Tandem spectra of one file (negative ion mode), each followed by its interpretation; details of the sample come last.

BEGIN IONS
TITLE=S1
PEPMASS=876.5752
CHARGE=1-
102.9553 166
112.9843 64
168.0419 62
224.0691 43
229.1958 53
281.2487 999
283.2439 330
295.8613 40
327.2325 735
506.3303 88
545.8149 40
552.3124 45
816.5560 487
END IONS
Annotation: Lipid: PC 18:1_22:6 (C48H82NO8P, [M+HCOO]-). tR 8.2 min. Collision energy 25.
Annotated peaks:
  m/z 224.0691 C7H15NO5P-
  m/z 229.1958 C17H25-
  m/z 281.2487 C18H33O2-
  m/z 283.2439 C21H31-
  m/z 327.2325 C22H31O2-
  m/z 816.5560 C47H79NO8P-

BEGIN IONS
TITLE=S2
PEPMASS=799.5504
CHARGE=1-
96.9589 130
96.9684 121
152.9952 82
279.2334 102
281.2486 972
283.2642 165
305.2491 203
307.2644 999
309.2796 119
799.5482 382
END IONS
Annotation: phosphatidylglycerol (or its isomer BMP); PG 18:1_20:2; C44H81O10P; [M-H]-. tR 8.2 min. Collision energy 25.
Annotated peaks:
  m/z 152.9952 C3H6O5P-
  m/z 279.2334 C18H31O2-
  m/z 281.2486 C18H33O2-
  m/z 283.2642 C18H35O2-
  m/z 305.2491 C20H33O2-
  m/z 307.2644 C20H35O2-
  m/z 309.2796 C20H37O2-
  m/z 799.5482 C44H80O10P- (precursor)

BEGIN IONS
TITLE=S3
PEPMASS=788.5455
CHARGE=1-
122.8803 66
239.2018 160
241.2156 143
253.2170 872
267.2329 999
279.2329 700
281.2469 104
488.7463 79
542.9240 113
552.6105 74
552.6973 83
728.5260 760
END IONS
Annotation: [M+HCOO]- of PC 16:1_17:1, C41H78NO8P (rule-based lipid annotation). tR 8.0 min. Collision energy 25.
Annotated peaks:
  m/z 239.2018 C15H27O2-
  m/z 253.2170 C16H29O2-
  m/z 267.2329 C17H31O2-
  m/z 279.2329 C18H31O2-

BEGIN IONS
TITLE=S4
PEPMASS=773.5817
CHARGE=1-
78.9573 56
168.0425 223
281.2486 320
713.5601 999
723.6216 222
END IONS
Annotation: sphingomyelin; SM 36:2;O2; C41H81N2O6P; [M+HCOO]-. tR 8.3 min. Collision energy 25.
Annotated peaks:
  m/z 168.0425 C4H11NO4P-
  m/z 281.2486 C18H33O2-
  m/z 713.5601 C40H78N2O6P-

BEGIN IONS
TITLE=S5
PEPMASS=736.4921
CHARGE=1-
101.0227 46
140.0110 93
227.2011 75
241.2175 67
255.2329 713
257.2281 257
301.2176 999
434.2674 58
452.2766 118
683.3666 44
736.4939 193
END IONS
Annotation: Level 3: PE 16:0_20:5 | C41H72NO8P | [M-H]-. tR 7.9 min. Collision energy 25.
Annotated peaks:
  m/z 140.0110 C2H7NO4P-
  m/z 227.2011 C14H27O2-
  m/z 241.2175 C15H29O2-
  m/z 255.2329 C16H31O2-
  m/z 257.2281 C19H29-
  m/z 301.2176 C20H29O2-
  m/z 434.2674 C21H41NO6P-
  m/z 736.4939 C41H71NO8P- (precursor)

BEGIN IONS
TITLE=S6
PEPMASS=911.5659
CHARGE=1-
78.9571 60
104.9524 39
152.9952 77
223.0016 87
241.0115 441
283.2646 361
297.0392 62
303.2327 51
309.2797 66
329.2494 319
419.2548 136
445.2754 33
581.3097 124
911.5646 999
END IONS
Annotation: Level 3: PI 18:0_22:5 | C49H85O13P | [M-H]-. tR 8.2 min. Collision energy 25.
Annotated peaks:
  m/z 152.9952 C3H6O5P-
  m/z 223.0016 C6H8O7P-
  m/z 241.0115 C6H10O8P-
  m/z 283.2646 C18H35O2-
  m/z 303.2327 C20H31O2-
  m/z 309.2797 C20H37O2-
  m/z 329.2494 C22H33O2-
  m/z 445.2754 C30H37O3-
  m/z 581.3097 C27H50O11P-
  m/z 911.5646 C49H84O13P- (precursor)

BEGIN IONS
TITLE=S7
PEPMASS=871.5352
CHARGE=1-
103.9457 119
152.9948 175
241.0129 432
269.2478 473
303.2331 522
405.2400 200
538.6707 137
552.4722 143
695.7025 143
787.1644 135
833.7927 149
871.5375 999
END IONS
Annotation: Level 3: PI 17:0_20:4 | C46H81O13P | [M-H]-. tR 7.7 min. Collision energy 25.
Annotated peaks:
  m/z 152.9948 C3H6O5P-
  m/z 269.2478 C17H33O2-
  m/z 303.2331 C20H31O2-
  m/z 405.2400 C20H38O6P-
  m/z 871.5375 C46H80O13P- (precursor)

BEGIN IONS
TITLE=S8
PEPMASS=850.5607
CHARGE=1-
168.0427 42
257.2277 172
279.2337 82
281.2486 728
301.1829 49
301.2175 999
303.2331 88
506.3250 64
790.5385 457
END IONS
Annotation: [M+HCOO]- of PC 18:1_20:5, C46H80NO8P (rule-based lipid annotation). tR 7.7 min. Collision energy 25.
Annotated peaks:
  m/z 168.0427 C4H11NO4P-
  m/z 257.2277 C19H29-
  m/z 279.2337 C18H31O2-
  m/z 281.2486 C18H33O2-
  m/z 301.2175 C20H29O2-
  m/z 303.2331 C20H31O2-
  m/z 506.3250 C25H49NO7P-
  m/z 790.5385 C45H77NO8P-

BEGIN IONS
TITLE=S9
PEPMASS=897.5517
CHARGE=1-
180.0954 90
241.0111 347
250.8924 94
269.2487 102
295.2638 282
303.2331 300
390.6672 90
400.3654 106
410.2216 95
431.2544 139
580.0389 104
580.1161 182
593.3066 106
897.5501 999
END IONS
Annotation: [M-H]- of PI 19:1_20:4, C48H83O13P (rule-based lipid annotation). tR 7.7 min. Collision energy 25.
Annotated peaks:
  m/z 241.0111 C6H10O8P-
  m/z 269.2487 C17H33O2-
  m/z 295.2638 C19H35O2-
  m/z 303.2331 C20H31O2-
  m/z 410.2216 C22H35O5P-•
  m/z 897.5501 C48H82O13P- (precursor)

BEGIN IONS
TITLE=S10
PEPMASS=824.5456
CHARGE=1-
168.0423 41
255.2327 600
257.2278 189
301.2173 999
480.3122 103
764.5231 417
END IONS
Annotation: Head-group and chain ions give phosphatidylcholine: PC 16:0_20:5, C44H78NO8P, [M+HCOO]-. tR 7.7 min. Collision energy 25.
Annotated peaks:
  m/z 168.0423 C4H11NO4P-
  m/z 255.2327 C16H31O2-
  m/z 257.2278 C19H29-
  m/z 301.2173 C20H29O2-
  m/z 764.5231 C43H75NO8P-

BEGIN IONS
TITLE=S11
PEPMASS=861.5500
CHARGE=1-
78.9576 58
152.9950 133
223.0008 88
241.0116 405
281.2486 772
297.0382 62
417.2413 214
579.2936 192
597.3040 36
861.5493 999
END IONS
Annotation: [M-H]- of PI 18:1_18:1, C45H83O13P (rule-based lipid annotation). tR 8.2 min. Collision energy 25.
Annotated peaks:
  m/z 152.9950 C3H6O5P-
  m/z 223.0008 C6H8O7P-
  m/z 241.0116 C6H10O8P-
  m/z 281.2486 C18H33O2-
  m/z 297.0382 C9H14O9P-
  m/z 417.2413 C21H38O6P-
  m/z 579.2936 C27H48O11P-
  m/z 597.3040 C27H50O12P-
  m/z 861.5493 C45H82O13P- (precursor)

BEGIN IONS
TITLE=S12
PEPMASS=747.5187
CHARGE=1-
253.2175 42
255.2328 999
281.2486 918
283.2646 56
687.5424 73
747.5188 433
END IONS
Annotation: phosphatidylglycerol (or its isomer BMP); PG 16:0_18:1; C40H77O10P; [M-H]-. tR 7.7 min. Collision energy 25.
Annotated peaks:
  m/z 253.2175 C16H29O2-
  m/z 255.2328 C16H31O2-
  m/z 281.2486 C18H33O2-
  m/z 283.2646 C18H35O2-
  m/z 747.5188 C40H76O10P- (precursor)

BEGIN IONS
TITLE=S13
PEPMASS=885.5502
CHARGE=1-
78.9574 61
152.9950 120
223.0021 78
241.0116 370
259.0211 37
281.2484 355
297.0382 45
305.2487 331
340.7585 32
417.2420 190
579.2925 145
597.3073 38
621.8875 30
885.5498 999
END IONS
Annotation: phosphatidylinositol; PI 18:1_20:3; C47H83O13P; [M-H]-. Chain lengths come from the fragments; sn-positions and double-bond positions are open. tR 7.7 min. Collision energy 25.
Annotated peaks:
  m/z 152.9950 C3H6O5P-
  m/z 223.0021 C6H8O7P-
  m/z 241.0116 C6H10O8P-
  m/z 281.2484 C18H33O2-
  m/z 297.0382 C9H14O9P-
  m/z 305.2487 C20H33O2-
  m/z 417.2420 C21H38O6P-
  m/z 579.2925 C27H48O11P-
  m/z 885.5498 C47H82O13P- (precursor)

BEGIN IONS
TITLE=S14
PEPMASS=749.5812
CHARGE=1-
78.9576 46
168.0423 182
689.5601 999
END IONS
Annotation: SM 34:0;O2, C39H81N2O6P, [M+HCOO]-; sphingomyelin by its class-specific fragments. tR 8.6 min. Collision energy 25.
Annotated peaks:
  m/z 168.0423 C4H11NO4P-
  m/z 689.5601 C38H78N2O6P-

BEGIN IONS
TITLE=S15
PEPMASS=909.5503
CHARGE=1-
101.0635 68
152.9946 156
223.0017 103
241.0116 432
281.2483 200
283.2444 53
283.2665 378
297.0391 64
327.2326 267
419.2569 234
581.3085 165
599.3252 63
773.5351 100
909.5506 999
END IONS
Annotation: Level 3: C49H83O13P | [M-H]- | PI 40:6 or isomer. (phosphatidylinositol). tR 7.9 min. Collision energy 25.
Annotated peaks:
  m/z 223.0017 C6H8O7P-
  m/z 241.0116 C6H10O8P-
  m/z 327.2326 C22H31O2-
  m/z 419.2569 C21H40O6P-
  m/z 581.3085 C27H50O11P-
  m/z 909.5506 C49H82O13P- (precursor)

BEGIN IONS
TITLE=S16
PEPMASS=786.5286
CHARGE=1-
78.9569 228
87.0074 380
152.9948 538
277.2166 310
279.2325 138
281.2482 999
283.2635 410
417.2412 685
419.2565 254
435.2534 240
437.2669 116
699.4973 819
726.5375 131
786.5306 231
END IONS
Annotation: Lipid: PS 18:1_18:1 (C42H78NO10P, [M-H]-). tR 8.6 min. Collision energy 25.
Annotated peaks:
  m/z 277.2166 C18H29O2-
  m/z 279.2325 C18H31O2-
  m/z 281.2482 C18H33O2-
  m/z 283.2635 C18H35O2-
  m/z 417.2412 C21H38O6P-
  m/z 419.2565 C21H40O6P-
  m/z 435.2534 C24H38NO4P-•
  m/z 437.2669 C21H42O7P-
  m/z 699.4973 C39H72O8P-
  m/z 786.5306 C42H77NO10P- (precursor)

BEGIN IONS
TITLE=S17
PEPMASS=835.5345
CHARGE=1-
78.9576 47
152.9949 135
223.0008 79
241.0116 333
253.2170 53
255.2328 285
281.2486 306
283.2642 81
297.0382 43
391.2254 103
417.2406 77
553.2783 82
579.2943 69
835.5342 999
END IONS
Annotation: Level 3: PI 16:0_18:1 | C43H81O13P | [M-H]-. tR 8.1 min. Collision energy 25.
Annotated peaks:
  m/z 152.9949 C3H6O5P-
  m/z 223.0008 C6H8O7P-
  m/z 241.0116 C6H10O8P-
  m/z 253.2170 C16H29O2-
  m/z 255.2328 C16H31O2-
  m/z 281.2486 C18H33O2-
  m/z 283.2642 C18H35O2-
  m/z 297.0382 C9H14O9P-
  m/z 391.2254 C19H36O6P-
  m/z 417.2406 C21H38O6P-
  m/z 553.2783 C25H46O11P-
  m/z 579.2943 C27H48O11P-
  m/z 835.5342 C43H80O13P- (precursor)

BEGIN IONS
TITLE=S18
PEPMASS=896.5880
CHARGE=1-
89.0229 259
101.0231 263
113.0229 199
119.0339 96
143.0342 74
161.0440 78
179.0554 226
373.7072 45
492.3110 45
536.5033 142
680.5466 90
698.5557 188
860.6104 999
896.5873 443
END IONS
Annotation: Likely formula C46H87NO13 ([M+Cl]-, ion C46H87ClNO13-). Likely class: Sphingolipids. Confidence 0.92. tR 8.1 min. Collision energy 25.
Annotated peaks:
  m/z 119.0339 C4H7O4-
  m/z 143.0342 C6H7O4-
  m/z 179.0554 C6H11O6-
  m/z 536.5033 C34H66NO3-
  m/z 680.5466 C40H74NO7-
  m/z 698.5557 C40H76NO8-
  m/z 860.6104 C46H86NO13-
  m/z 896.5873 C46H87ClNO13- (precursor)

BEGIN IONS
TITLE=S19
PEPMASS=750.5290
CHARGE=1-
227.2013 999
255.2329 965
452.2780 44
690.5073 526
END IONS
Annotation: PC 14:0_16:0, C38H76NO8P, [M+HCOO]-; phosphatidylcholine by its class-specific fragments. tR 8.3 min. Collision energy 25.
Annotated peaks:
  m/z 227.2013 C14H27O2-
  m/z 255.2329 C16H31O2-
  m/z 452.2780 C21H43NO7P-
  m/z 690.5073 C37H73NO8P-

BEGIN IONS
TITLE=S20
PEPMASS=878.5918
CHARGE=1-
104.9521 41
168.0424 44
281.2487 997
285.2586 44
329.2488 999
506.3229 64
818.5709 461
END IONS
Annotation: Head-group and chain ions give phosphatidylcholine: PC 18:1_22:5, C48H84NO8P, [M+HCOO]-. tR 8.6 min. Collision energy 25.
Annotated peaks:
  m/z 168.0424 C4H11NO4P-
  m/z 281.2487 C18H33O2-
  m/z 285.2586 C21H33-
  m/z 329.2488 C22H33O2-
  m/z 818.5709 C47H81NO8P-

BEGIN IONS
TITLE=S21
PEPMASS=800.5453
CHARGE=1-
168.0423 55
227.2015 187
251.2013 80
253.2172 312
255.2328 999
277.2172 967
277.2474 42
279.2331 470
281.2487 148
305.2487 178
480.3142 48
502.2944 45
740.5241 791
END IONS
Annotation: phosphatidylcholine; PC 16:0_18:3; C42H78NO8P; [M+HCOO]-. tR 7.8 min. Collision energy 25.
Annotated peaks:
  m/z 168.0423 C4H11NO4P-
  m/z 227.2015 C14H27O2-
  m/z 251.2013 C16H27O2-
  m/z 253.2172 C16H29O2-
  m/z 255.2328 C16H31O2-
  m/z 277.2172 C18H29O2-
  m/z 279.2331 C18H31O2-
  m/z 281.2487 C18H33O2-
  m/z 305.2487 C20H33O2-
  m/z 502.2944 C25H45NO7P-
  m/z 740.5241 C41H75NO8P-

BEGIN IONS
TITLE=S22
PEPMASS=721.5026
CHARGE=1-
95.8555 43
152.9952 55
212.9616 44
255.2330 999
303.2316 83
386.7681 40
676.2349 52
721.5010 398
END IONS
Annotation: Fragments are those of a phosphatidylglycerol (or its isomer BMP). Mass fits PG 16:0_16:0, C38H75O10P, as [M-H]-. tR 8.3 min. Collision energy 25.
Annotated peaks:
  m/z 152.9952 C3H6O5P-
  m/z 255.2330 C16H31O2-
  m/z 721.5010 C38H74O10P- (precursor)

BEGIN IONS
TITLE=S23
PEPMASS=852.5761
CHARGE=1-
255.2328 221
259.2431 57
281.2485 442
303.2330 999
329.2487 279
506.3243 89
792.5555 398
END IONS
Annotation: PC 38:5, C46H82NO8P, [M+HCOO]-; phosphatidylcholine by its class-specific fragments. tR 8.5 min. Collision energy 25.
Annotated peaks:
  m/z 255.2328 C16H31O2-
  m/z 259.2431 C19H31-
  m/z 281.2485 C18H33O2-
  m/z 303.2330 C20H31O2-
  m/z 329.2487 C22H33O2-
  m/z 506.3243 C25H49NO7P-
  m/z 792.5555 C45H79NO8P-

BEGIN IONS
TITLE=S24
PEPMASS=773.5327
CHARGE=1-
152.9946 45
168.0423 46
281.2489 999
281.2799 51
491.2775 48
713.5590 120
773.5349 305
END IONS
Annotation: Lipid: PG 18:1_18:1 (C42H79O10P, [M-H]-). tR 8.5 min. Collision energy 25.
Annotated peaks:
  m/z 281.2489 C18H33O2-
  m/z 491.2775 C24H44O8P-
  m/z 773.5349 C42H78O10P- (precursor)

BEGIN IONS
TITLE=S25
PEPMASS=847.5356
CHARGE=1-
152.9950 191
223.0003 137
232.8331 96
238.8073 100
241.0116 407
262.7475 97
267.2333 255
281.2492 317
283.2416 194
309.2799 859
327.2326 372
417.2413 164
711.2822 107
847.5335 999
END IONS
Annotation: Head-group and chain ions give phosphatidylinositol: PI 17:1_18:1, C44H81O13P, [M-H]-. Double-bond positions are not determined. tR 7.7 min. Collision energy 25.
Annotated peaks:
  m/z 152.9950 C3H6O5P-
  m/z 223.0003 C6H8O7P-
  m/z 241.0116 C6H10O8P-
  m/z 267.2333 C17H31O2-
  m/z 281.2492 C18H33O2-
  m/z 309.2799 C20H37O2-
  m/z 327.2326 C22H31O2-
  m/z 417.2413 C21H38O6P-
  m/z 847.5335 C44H80O13P- (precursor)

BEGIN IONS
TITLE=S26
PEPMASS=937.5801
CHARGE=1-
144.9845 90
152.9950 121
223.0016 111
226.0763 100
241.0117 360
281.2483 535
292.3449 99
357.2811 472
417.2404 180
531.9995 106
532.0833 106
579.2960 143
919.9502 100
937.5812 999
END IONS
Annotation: Lipid: PI 18:1_24:5 (C51H87O13P, [M-H]-). tR 8.1 min. Collision energy 25.
Annotated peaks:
  m/z 152.9950 C3H6O5P-
  m/z 223.0016 C6H8O7P-
  m/z 226.0763 C11H15O3P-•
  m/z 241.0117 C6H10O8P-
  m/z 281.2483 C18H33O2-
  m/z 417.2404 C21H38O6P-
  m/z 937.5812 C51H86O13P- (precursor)

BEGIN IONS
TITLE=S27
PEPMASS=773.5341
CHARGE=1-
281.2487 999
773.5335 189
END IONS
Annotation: phosphatidylglycerol (or its isomer BMP); PG 18:1_18:1; C42H79O10P; [M-H]-. tR 7.9 min. Collision energy 25.
Annotated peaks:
  m/z 281.2487 C18H33O2-
  m/z 773.5335 C42H78O10P- (precursor)

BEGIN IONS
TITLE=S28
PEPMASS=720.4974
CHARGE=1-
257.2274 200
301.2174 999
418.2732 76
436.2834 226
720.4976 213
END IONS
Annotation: The ion is C41H71NO7P-. Likely class: Glycerophospholipids. Confidence 1.00. tR 8.5 min. Collision energy 25.
Annotated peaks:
  m/z 257.2274 C19H29-
  m/z 301.2174 C20H29O2-
  m/z 418.2732 C21H41NO5P-
  m/z 436.2834 C21H43NO6P-
  m/z 720.4976 C41H71NO7P- (precursor)

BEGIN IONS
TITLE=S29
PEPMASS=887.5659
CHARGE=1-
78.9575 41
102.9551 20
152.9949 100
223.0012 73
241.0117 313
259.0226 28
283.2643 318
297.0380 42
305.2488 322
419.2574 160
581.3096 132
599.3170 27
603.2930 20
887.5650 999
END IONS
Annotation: Head-group and chain ions give phosphatidylinositol: PI 18:0_20:3, C47H85O13P, [M-H]-. tR 8.7 min. Collision energy 25.
Annotated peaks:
  m/z 152.9949 C3H6O5P-
  m/z 223.0012 C6H8O7P-
  m/z 241.0117 C6H10O8P-
  m/z 259.0226 C6H12O9P-
  m/z 283.2643 C18H35O2-
  m/z 297.0380 C9H14O9P-
  m/z 305.2488 C20H33O2-
  m/z 419.2574 C21H40O6P-
  m/z 581.3096 C27H50O11P-
  m/z 603.2930 C29H48O11P-
  m/z 887.5650 C47H84O13P- (precursor)

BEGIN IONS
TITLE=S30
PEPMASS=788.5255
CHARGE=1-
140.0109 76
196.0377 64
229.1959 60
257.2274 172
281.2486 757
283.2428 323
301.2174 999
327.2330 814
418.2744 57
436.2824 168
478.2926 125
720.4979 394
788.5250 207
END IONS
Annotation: Lipid: PE 18:1_22:6 (C45H76NO8P, [M-H]-). Chain lengths come from the fragments; sn-positions and double-bond positions are open. tR 8.4 min. Collision energy 25.
Annotated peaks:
  m/z 140.0109 C2H7NO4P-
  m/z 196.0377 C5H11NO5P-
  m/z 229.1959 C17H25-
  m/z 257.2274 C19H29-
  m/z 281.2486 C18H33O2-
  m/z 283.2428 C21H31-
  m/z 301.2174 C20H29O2-
  m/z 327.2330 C22H31O2-
  m/z 418.2744 C28H36NO2-
  m/z 436.2824 C21H43NO6P-
  m/z 478.2926 C23H45NO7P-
  m/z 720.4979 C41H71NO7P-
  m/z 788.5250 C45H75NO8P- (precursor)

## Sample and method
Source: Homo sapiens
Instrument: Thermo Q Exactive Orbitrap
Preparation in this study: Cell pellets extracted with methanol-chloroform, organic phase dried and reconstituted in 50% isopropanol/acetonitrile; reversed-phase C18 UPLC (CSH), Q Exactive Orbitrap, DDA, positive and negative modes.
This injection: strain: RCC4; genotype: STBD1 knockdown (shSTBD1); extract: methanol-chloroform lipid extraction; method: negative ion mode; medium: DMEM with 10% fetal bovine serum; material: renal cancer cells
Study: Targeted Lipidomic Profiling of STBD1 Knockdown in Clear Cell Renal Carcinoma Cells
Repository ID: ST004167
